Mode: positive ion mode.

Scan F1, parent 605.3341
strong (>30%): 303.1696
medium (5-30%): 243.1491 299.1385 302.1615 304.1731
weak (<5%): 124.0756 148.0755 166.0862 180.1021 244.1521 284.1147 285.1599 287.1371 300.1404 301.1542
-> No annotation. Observed at 4.6 min.

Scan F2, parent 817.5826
strong (>30%): 355.2631 [C24H35O2+] 373.2738 [C24H37O3+]
medium (5-30%): 89.0599 211.1483 [C16H19+] 247.1698 [C16H23O2+] 301.1555 303.1703 337.2535 [C24H33O+] 356.2670 374.2790
weak (<5%): 53.9678 106.0655 135.1164 180.1019 213.1646 245.1551 259.1680 319.2444
-> Composition C48H81O10+; not identified further. Observed at 4.6 min.
Chance of each structure for C24H40O5 [2M+H]+: cholic acid, CC(CCC(=O)O)C1CCC2C3C(O)CC4CC(O)CCC4(C)C3CC(O)C12C, p=0.30; something else, p=0.70

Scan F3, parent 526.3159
strong (>30%): 159.1169 [C12H15+] 209.1326 [C16H17+] 213.1639 [C16H21+] 227.1434 [C16H19O+] 236.0919 [C12H14NO4+] 319.2419 [C24H31+] 337.2523 [C24H33O+ (C7H11NO5 lost)] 490.2953 [C31H40NO4+ (2 H2O lost)]
medium (5-30%): 81.0701 [C6H9+] 95.0854 [C7H11+] 107.0855 [C8H11+] 119.0853 [C9H11+] 133.1012 [C10H13+] 136.0395 [C7H6NO2+] 145.1014 [C11H13+] 147.1169 [C11H15+] 154.0499 [C7H8NO3+] 157.1014 [C12H13+] 185.1327 [C14H17+] 199.1480 [C15H19+] 218.0810 [C12H12NO3+] 227.1786 [C17H23+]
-> Best ion formula, uncertain: C31H44NO6+. Observed at 4.6 min.

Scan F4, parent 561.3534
strong (>30%): 89.0598 236.0918 [C12H14NO4+] 319.2418 [C24H31+] 337.2524 [C24H33O+] 490.2952 [C31H40NO4+ (H9NO3 lost)]
medium (5-30%): 73.0286 [C3H5O2+] 107.0855 [C8H11+] 133.0860 136.0394 [C7H6NO2+] 145.1010 [C11H13+] 154.0499 [C7H8NO3+] 159.1166 [C12H15+] 180.1012 [C10H14NO2+] 185.1330 [C14H17+] 199.1481 [C15H19+] 209.1326 [C16H17+] 213.1639 [C16H21+] 218.0809 [C12H12NO3+] 227.1436 [C16H19O+] 227.1781 491.3000 508.3078 [C31H42NO5+ (2 H2O + NH3 lost)]
-> Ion C31H49N2O7+, likely [M+NH4]+ of C31H45NO7; structure open. Observed at 4.6 min.
Chance of each structure for C31H45NO7 [M+NH4]+: CC(CCC(=O)Nc1ccc(O)c(C(=O)O)c1)C1CCC2C3C(O)CC4CC(O)CCC4(C)C3CC(O)C12C (in silico), p=0.15; something else, p=0.85

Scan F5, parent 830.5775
strong (>30%): 353.2478 [C24H33O2+] 371.2584 [C24H35O3+] 389.2689 [C24H37O4+] 407.2794 [C24H39O5+]
medium (5-30%): 213.1641 [C16H21+] 243.1379 [C16H19O2+] 245.1532 [C16H21O2+] 271.1693 [C18H23O2+] 307.2414 [C23H31+] 335.2368 [C24H31O+] 354.2513 390.2716 408.2824
weak (<5%): 147.1167 227.1431 231.1744 253.1586 285.1835 317.2271 325.2519 [C23H33O+] 336.2405 372.2621
-> Composition C48H80NO10+; not identified further. Another ion of the same compound would help confirm this. Observed at 4.6 min.

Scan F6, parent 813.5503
strong (>30%): 353.2480 [C24H33O2+] 371.2586 [C24H35O3+] 389.2689 [C24H37O4+]
medium (5-30%): 202.0839 203.0869 213.1636 [C16H21+] 243.1378 [C16H19O2+] 245.1541 [C16H21O2+] 271.1705 [C18H23O2+] 301.1548 307.2407 [C23H31+] 325.1516 325.2533 [C23H33O+] 326.1561 335.2365 [C24H31O+] 354.2519 372.2621 390.2727 407.2809 [C24H39O5+]
weak (<5%): 147.1173 [C11H15+] 197.1328 [C15H17+] 405.1271
-> Composition C48H77O10+; not identified further. Likely class: Steroids and steroid derivatives. Observed at 4.6 min.

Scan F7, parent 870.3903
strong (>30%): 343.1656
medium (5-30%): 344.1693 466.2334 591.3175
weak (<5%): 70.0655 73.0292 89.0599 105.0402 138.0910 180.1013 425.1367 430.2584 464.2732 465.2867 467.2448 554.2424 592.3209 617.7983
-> No confident match or formula. Observed at 4.6 min.

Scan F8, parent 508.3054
strong (>30%): 199.1481 [C15H19+] 213.1639 [C16H21+] 218.0814 [C12H12NO3+] 236.0918 [C12H14NO4+] 337.2524 [C24H33O+ (C7H9NO4 lost)] 490.2953 [C31H40NO4+ (H2O lost)]
medium (5-30%): 95.0856 [C7H11+] 105.0699 [C8H9+] 107.0855 [C8H11+] 119.0856 [C9H11+] 131.0856 [C10H11+] 136.0394 [C7H6NO2+] 145.1012 [C11H13+] 147.1168 [C11H15+] 154.0499 [C7H8NO3+] 157.1013 [C12H13+] 159.1170 [C12H15+] 185.1324 [C14H17+] 227.1793 [C17H23+] 241.1951 [C18H25+] 319.2417 [C24H31+ (C7H11NO5 lost)] 491.2986
-> Composition C31H42NO5+; not identified further. Observed at 4.6 min.

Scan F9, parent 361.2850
strong (>30%): 72.0811 [C4H10N+] 344.2585 [C22H34NO2+ (NH3 lost)] 361.2850 [C22H37N2O2+ (precursor)]
medium (5-30%): 67.0546 [C5H7+] 69.0702 [C5H9+] 70.0654 [C4H8N+] 81.0701 [C6H9+] 95.0854 [C7H11+] 109.1013 [C8H13+] 147.0803 [C10H11O+] 151.0757 [C9H11O2+] 161.0961 [C11H13O+] 163.0751 [C10H11O2+ (C12H26N2 lost)] 175.0758 [C11H11O2+ (C11H26N2 lost)] 175.1118 [C12H15O+ (C10H22N2O lost)] 185.0966 [C13H13O+ (C9H24N2O lost)] 194.1177 [C11H16NO2+ (C11H21N lost)] 227.1794 [C17H23+ (C5H14N2O2 lost)] 245.1897 [C17H25O+ (C5H12N2O lost)] 255.1745 273.1843 [C18H25O2+ (C4H12N2 lost)] 290.2112 [C18H28NO2+ (C4H9N lost)]
-> Composition C22H37N2O2+; not identified further. Observed at 4.6 min.

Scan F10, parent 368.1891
strong (>30%): 132.0115 [C4H6NO2S+] 308.1675 [C17H26NO2S+ (C2H4O2 lost)] 368.1893 [C19H30NO4S+ (precursor)]
medium (5-30%): 67.0546 [C5H7+] 79.0544 [C6H7+] 81.0701 [C6H9+] 86.0061 [C3H4NS+] 88.0394 [C3H6NO2+] 91.0543 [C7H7+] 93.0700 [C7H9+] 95.0856 [C7H11+] 105.0700 [C8H9+] 107.0856 [C8H11+] 116.0706 [C5H10NO2+] 117.0696 [C9H9+] 119.0857 [C9H11+] 121.1012 [C9H13+] 146.0271 [C5H8NO2S+] 187.1482 [C14H19+ (C5H11NO4S lost)] 192.0326 [C6H10NO4S+ (C13H20 lost)] 262.1623 [C16H24NS+ (C3H6O4 lost)] 322.1835 [C18H28NO2S+ (CH2O2 lost)]
-> Ion C19H30NO4S+, likely [M+H]+ of C19H29NO4S; structure open. Observed at 4.7 min.

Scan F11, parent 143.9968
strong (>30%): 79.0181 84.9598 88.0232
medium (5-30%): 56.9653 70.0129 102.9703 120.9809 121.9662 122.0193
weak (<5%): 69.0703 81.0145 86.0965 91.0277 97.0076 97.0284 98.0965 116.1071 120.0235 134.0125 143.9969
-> Unassigned. Observed at 4.7 min.

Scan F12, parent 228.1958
strong (>30%): 81.0700 [C6H9+ (C7H17NO2 lost)] 83.0856 [C6H11+ (C7H15NO2 lost)] 95.0856 [C7H11+ (C6H15NO2 lost)] 109.1012 [C8H13+ (C5H13NO2 lost)] 175.1483 [C13H19+ (2 H2O + NH3 lost)]
medium (5-30%): 55.0547 [C4H7+ (C9H19NO2 lost)] 67.0546 [C5H7+ (C8H19NO2 lost)] 69.0702 [C5H9+ (C8H17NO2 lost)] 71.0495 [C4H7O+ (C9H19NO lost)] 93.0698 [C7H9+ (C6H17NO2 lost)] 97.0648 [C6H9O+ (C7H17NO lost)] 97.1013 [C7H13+ (C6H13NO2 lost)] 107.0855 [C8H11+ (C5H15NO2 lost)] 111.0806 [C7H11O+ (C6H15NO lost)] 119.0856 [C9H11+ (C4H15NO2 lost)] 123.1168 [C9H15+ (C4H11NO2 lost)] 133.1012 [C10H13+ (C3H13NO2 lost)] 137.0962 147.1168 [C11H15+ (C2H11NO2 lost)] 151.1480 [C11H19+ (C2H7NO2 lost)] 193.1584 [C13H21O+ (H2O + NH3 lost)] 228.1962 [C13H26NO2+ (precursor)]
-> Composition C13H26NO2+; not identified further. Observed at 4.7 min.

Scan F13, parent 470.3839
strong (>30%): 81.0701 [C6H9+] 381.3154 [C27H41O+ (H11NO4 lost)] 399.3261 [C27H43O2+ (H9NO3 lost)] 417.3362 [C27H45O3+ (2 H2O + NH3 lost)]
medium (5-30%): 93.0700 [C7H9+] 95.0855 [C7H11+] 107.0855 [C8H11+] 109.1013 [C8H13+] 119.0857 [C9H11+] 121.1012 [C9H13+] 133.1013 [C10H13+] 135.1172 [C10H15+] 145.1010 [C11H13+] 147.1165 [C11H15+] 149.1322 [C11H17+] 159.1169 [C12H15+] 161.1325 [C12H17+] 180.1021 [C10H14NO2+] 255.2112 [C19H27+] 363.3059 382.3195 400.3297
-> Ion C27H52NO5+, likely [M+NH4]+ of C27H48O5; structure open. Observed at 4.7 min.
Chance of each structure for C27H48O5 [M+NH4]+: 5beta-Bufol, CC(CCCC(C)(O)CO)C1CCC2C3C(O)CC4CC(O)CCC4(C)C3CC(O)C12C, p=0.09; 5alpha-cholestan-3beta,6alpha,8beta,15alpha,24S-triol, CC(C)C(O)CCC(C)C1CC(O)C2C1(C)CCC1C3(C)CCC(O)CC3C(O)CC12O, p=0.06; something else, p=0.85

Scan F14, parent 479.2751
strong (>30%): 123.0553 [C6H7N2O+] 255.0976 [C11H15N2O5+] 286.2159 [C19H28NO+ (C6H11NO6 lost)] 330.2055 [C20H28NO3+ (C5H11NO4 lost)] 418.2593 [C24H36NO5+ (CH3NO2 lost)] 462.2467 [C25H36NO7+ (NH3 lost)]
medium (5-30%): 81.0701 [C6H9+] 85.0290 [C4H5O2+] 97.0285 [C5H5O2+] 124.0760 [C7H10NO+] 146.0603 [C9H8NO+] 147.1170 [C11H15+] 166.0869 [C9H12NO2+] 277.1429 [C16H21O4+] 347.2329 [C20H31N2O3+ (C5H8O4 lost)] 419.2620
weak (<5%): 69.0339 [C4H5O+] 86.0967 [C5H12N+] 141.0654 [C6H9N2O2+] 284.1993 312.1949 [C20H26NO2+ (C5H13NO5 lost)] 375.7541
-> Composition C25H39N2O7+; not identified further. Observed at 4.7 min.

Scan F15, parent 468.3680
strong (>30%): 109.1012 [C8H13+] 145.1012 [C11H13+] 251.1794 [C19H23+] 297.2209 379.2998 [C27H39O+ (H11NO4 lost)] 397.3102 [C27H41O2+ (H9NO3 lost)] 415.3209 [C27H43O3+ (2 H2O + NH3 lost)] 433.3325 [C27H45O4+ (H2O + NH3 lost)]
medium (5-30%): 81.0700 [C6H9+] 95.0854 [C7H11+] 121.1012 [C9H13+] 159.1171 [C12H15+] 169.1014 [C13H13+] 171.1169 [C13H15+] 197.1329 [C15H17+] 213.1640 [C16H21+] 225.1636 [C17H21+] 253.1949 [C19H25+] 279.2098 361.2892 380.3026 398.3140
-> Ion C27H50NO5+, likely [M+NH4]+ of C27H46O5; structure open. Likely class: Steroids and steroid derivatives. Observed at 4.7 min.

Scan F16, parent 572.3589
strong (>30%): 136.0758 [C8H10NO+ tyrosine immonium] 165.0547 [C9H9O3+ (*C(Cc1ccc(O)cc1)C(=O)O)] 182.0812 [C9H12NO3+ (*NC(Cc1ccc(O)cc1)C(=O)O)] 319.2418 [C24H31+] 337.2524 [C24H33O+] 518.3269 [C33H44NO4+ (3 H2O lost)]
medium (5-30%): 89.0597 95.0855 [C7H11+] 119.0856 [C9H11+] 133.0860 157.1013 [C12H13+] 159.1172 [C12H15+] 199.1481 [C15H19+] 209.1325 [C16H17+] 211.1480 [C16H19+] 213.1637 [C16H21+] 223.1483 [C17H19+] 227.1434 [C16H19O+] 227.1788 [C17H23+] 264.1225 [C14H18NO4+ (*C(C)CCC(=O)NC(Cc1ccc(O)cc1)C(=O)O)] 338.2562 519.3286
-> [M+H]+ of Tyr-CA (C33H49NO7); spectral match. C12CCC(C(C)CCC(=O)NC(Cc3ccc(O)cc3)C(=O)O)C1(C)C(O)CC1C2C(O)CC2CC(O)CCC21C. Observed at 4.7 min.

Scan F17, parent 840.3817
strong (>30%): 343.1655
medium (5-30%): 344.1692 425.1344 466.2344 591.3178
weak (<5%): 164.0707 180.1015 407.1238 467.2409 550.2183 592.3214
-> Not annotated. Observed at 4.7 min.

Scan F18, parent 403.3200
strong (>30%): 145.1012 [C11H13+] 253.1949 385.3104 [C26H41O2+ (H2O lost)]
medium (5-30%): 81.0700 [C6H9+] 95.0855 [C7H11+] 107.0855 [C8H11+] 109.1012 [C8H13+] 119.0855 [C9H11+] 121.1012 [C9H13+] 129.0910 [C7H13O2+] 133.1011 [C10H13+] 135.1168 [C10H15+] 147.1167 [C11H15+] 159.1170 [C12H15+] 161.1326 [C12H17+] 199.1481 [C15H19+] 213.1638 [C16H21+ (C10H22O3 lost)] 215.1795 [C16H23+ (C10H20O3 lost)] 227.1796 [C17H23+ (C9H20O3 lost)] 349.2893 [C26H37+ (3 H2O lost)] 367.2997 [C26H39O+ (2 H2O lost)] 386.3135
-> Composition C26H43O3+; not identified further. Observed at 4.8 min.

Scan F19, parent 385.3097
strong (>30%): 95.0855 [C7H11+] 385.3104 [C26H41O2+ (precursor)]
medium (5-30%): 81.0700 [C6H9+] 93.0699 [C7H9+] 107.0856 [C8H11+] 109.1012 [C8H13+] 119.0855 [C9H11+] 121.1011 [C9H13+] 129.0909 [C7H13O2+] 133.1012 [C10H13+] 135.1168 [C10H15+] 145.1013 [C11H13+] 147.1169 [C11H15+] 159.1172 [C12H15+] 161.1327 [C12H17+] 213.1640 [C16H21+ (C10H20O2 lost)] 215.1794 [C16H23+ (C10H18O2 lost)] 227.1797 241.1947 253.1950 [C19H25+ (C7H16O2 lost)] 349.2888 367.2996 [C26H39O+ (H2O lost)]
-> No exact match. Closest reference: 24-oxocholesterol (LMST01010133), CC(C)C(=O)CCC(C)C1CCC2C3CC=C4CC(O)CCC4(C)C3CCC12C ([M+H-H2O]+ 383.3308), shifted by +1.9793 (+O -CH2). Ion formula C26H41O2+. The formula is firmer than the structure. May be an in-source fragment of F18. Observed at 4.8 min.

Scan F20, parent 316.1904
strong (>30%): 194.1171 [C11H16NO2+ (C8H10O lost)] 316.1905 [C19H26NO3+ (precursor)]
medium (5-30%): 69.0702 [C5H9+] 72.0810 [C4H10N+] 81.0704 [C6H9+] 95.0857 [C7H11+] 98.0598 [C5H8NO+] 101.0596 [C5H9O2+] 107.0859 [C8H11+] 111.0444 [C6H7O2+] 124.0759 [C7H10NO+ (C12H16O2 lost)] 129.0542 [C6H9O3+ (C13H17N lost)] 135.1174 [C10H15+ (C9H11NO3 lost)] 149.0599 [C9H9O2+ (C10H17NO lost)]
weak (<5%): 109.1012 [C8H13+] 123.0436 [C7H7O2+ (C12H19NO lost)] 133.1009 [C10H13+ (C9H13NO3 lost)] 145.1011 [C11H13+ (C8H13NO3 lost)] 200.2506 280.7548
-> Best ion formula, uncertain: C19H26NO3+. Observed at 4.8 min.

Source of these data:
Species: Homo sapiens
Instrument: Q Exactive
Preparation in this study: Stool (about 30 mg) extracted; C18 reversed-phase LC-MS/MS, positive mode, Q Exactive; 5 µL injection.
Clinical group: inflammatory bowel disease
Method: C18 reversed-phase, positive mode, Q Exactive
Material: feces
Data set: SEED - Hyperbaric
Repository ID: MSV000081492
